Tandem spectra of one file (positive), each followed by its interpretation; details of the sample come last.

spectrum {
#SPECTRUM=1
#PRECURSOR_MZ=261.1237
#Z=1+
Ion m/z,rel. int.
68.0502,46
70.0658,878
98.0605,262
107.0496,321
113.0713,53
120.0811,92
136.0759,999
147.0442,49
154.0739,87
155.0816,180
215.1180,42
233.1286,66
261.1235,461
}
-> Putatively cyclo(tyrosyl-prolyl) (C14H16N2O3, [M+H]+): O=C1C(Cc2ccc(O)cc2)N=C(O)C2CCCN12 No standard was run, so an isomer is possible. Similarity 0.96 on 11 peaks. RT 73 s.
Peaks: 70.0658 C4H8N+ pyrrolinium (proline/pyrrolidine immonium); 98.0605 C5H8NO+; 107.0496 C7H7O+ hydroxybenzyl; 113.0713 C5H9N2O+; 136.0759 C8H10NO+ tyrosine immonium; 147.0442 C9H7O2+; 155.0816 C7H11N2O2+ from *C1N=C(O)C2CCCN2C1=O; 233.1286 C13H17N2O2+ (CO lost); 261.1235 C14H17N2O3+ (precursor)

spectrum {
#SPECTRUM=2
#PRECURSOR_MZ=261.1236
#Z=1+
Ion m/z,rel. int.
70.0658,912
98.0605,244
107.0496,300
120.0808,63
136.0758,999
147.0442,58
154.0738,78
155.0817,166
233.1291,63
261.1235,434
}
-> [M+H]+, C14H16N2O3, O=C1C(Cc2ccc(O)cc2)N=C(O)C2CCCN12, cyclo(tyrosyl-prolyl) [level 2] Stereochemistry is not determined. RT 79 s.
Peaks: 70.0658 C4H8N+ pyrrolinium (proline/pyrrolidine immonium); 98.0605 C5H8NO+; 107.0496 C7H7O+ hydroxybenzyl; 136.0758 C8H10NO+ tyrosine immonium; 147.0442 C9H7O2+; 155.0817 C7H11N2O2+ from *C1N=C(O)C2CCCN2C1=O; 233.1291 C13H17N2O2+ (CO lost); 261.1235 C14H17N2O3+ (precursor)

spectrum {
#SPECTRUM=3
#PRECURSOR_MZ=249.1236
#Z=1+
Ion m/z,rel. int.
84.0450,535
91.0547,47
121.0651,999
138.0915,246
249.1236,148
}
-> Ion C13H17N2O3+, likely [M+H]+ of C13H16N2O3; structure open. Estimated probability 0.71. RT 71 s.
Peaks: 84.0450 C4H6NO+; 91.0547 C7H7+; 121.0651 C8H9O+; 138.0915 C8H12NO+; 249.1236 C13H17N2O3+ (precursor)
Chance of each structure for C13H16N2O3 [M+H]+: 12% N-[2-(4-hydroxyphenyl)ethyl]-5-oxopyrrolidine-2-carboxamide, O=C1CCC(C(=O)NCCc2ccc(O)cc2)N1; 88% none of these

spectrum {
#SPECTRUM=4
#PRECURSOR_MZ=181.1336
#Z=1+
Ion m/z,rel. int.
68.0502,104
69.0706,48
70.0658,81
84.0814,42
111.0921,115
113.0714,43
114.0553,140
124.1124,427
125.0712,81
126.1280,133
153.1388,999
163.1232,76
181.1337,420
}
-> The ion is C10H17N2O+. Estimated probability 1.00. RT 68 s.
Peaks: 68.0502 C4H6N+; 69.0706 C5H9+; 70.0658 C4H8N+; 84.0814 C5H10N+ (C5H7NO lost); 111.0921 C6H11N2+ (C4H6O lost); 113.0714 C5H9N2O+ (C5H8 lost); 124.1124 C8H14N+ (C2H3NO lost); 125.0712 C6H9N2O+ (C4H8 lost); 126.1280 C8H16N+ (C2HNO lost); 153.1388 C9H17N2+ (CO lost); 163.1232 C10H15N2+ (H2O lost); 181.1337 C10H17N2O+ (precursor)

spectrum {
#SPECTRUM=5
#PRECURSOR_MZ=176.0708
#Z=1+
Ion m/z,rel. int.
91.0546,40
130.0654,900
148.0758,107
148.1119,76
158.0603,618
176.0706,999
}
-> Ion C10H10NO2+, likely [M+H]+ of C10H9NO2; structure open. Estimated probability 0.94. RT 70 s.
Peaks: 91.0546 C7H7+ (C3H3NO2 lost); 130.0654 C9H8N+ (CH2O2 lost); 148.0758 C9H10NO+ (CO lost); 158.0603 C10H8NO+ (H2O lost); 176.0706 C10H10NO2+ (precursor)

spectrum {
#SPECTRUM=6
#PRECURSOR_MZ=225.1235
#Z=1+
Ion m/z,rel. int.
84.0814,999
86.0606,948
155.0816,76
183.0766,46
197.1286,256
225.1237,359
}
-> Ion C11H17N2O3+, likely [M+H]+ of C11H16N2O3; structure open. Class: Carboxylic acids and derivatives. Estimated probability 0.86. RT 79 s.
Peaks: 84.0814 C5H10N+; 86.0606 C4H8NO+; 155.0816 C7H11N2O2+ (C4H6O lost); 183.0766 C8H11N2O3+ (C3H6 lost); 197.1286 C10H17N2O2+ (CO lost); 225.1237 C11H17N2O3+ (precursor)

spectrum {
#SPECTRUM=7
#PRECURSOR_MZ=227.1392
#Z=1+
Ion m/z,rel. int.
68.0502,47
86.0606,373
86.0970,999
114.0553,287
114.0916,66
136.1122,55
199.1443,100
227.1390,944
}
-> cyclo(L-Leu-L-4-Hyp), C11H18N2O3, [M+H]+, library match (level 2). SMILES CC(C)CC1NC(=O)C2CC(O)CN2C1=O Isomers are not excluded. RT 74 s.
Peaks: 68.0502 C4H6N+; 86.0606 C4H8NO+; 86.0970 C5H12N+; 114.0553 C5H8NO2+; 114.0916 C6H12NO+; 136.1122 C9H14N+ (C2H5NO3 lost); 199.1443 C10H19N2O2+ (CO lost); 227.1390 C11H19N2O3+ (precursor)

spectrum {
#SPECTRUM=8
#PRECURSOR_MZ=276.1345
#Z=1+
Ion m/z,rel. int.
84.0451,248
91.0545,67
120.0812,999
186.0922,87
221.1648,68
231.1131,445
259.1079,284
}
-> The ion is C14H18N3O3+. Estimated probability 1.00. RT 71 s.
Peaks: 84.0451 C4H6NO+; 91.0545 C7H7+; 120.0812 C8H10N+; 186.0922 C12H12NO+ (C2H6N2O2 lost); 231.1131 C13H15N2O2+ (CH3NO lost); 259.1079 C14H15N2O3+ (NH3 lost)
Chance of each structure for C14H17N3O3 [M+H]+: 30% Cyclo(S-Phe-S-Gln), NC(=O)CCC1NC(=O)C(Cc2ccccc2)NC1=O; 70% none of these

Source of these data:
Source: Bacillus subtilis
Sample: treatment: sulfadimethoxine
Project: ChemProp2-Xenobiotic Metabolism
Repository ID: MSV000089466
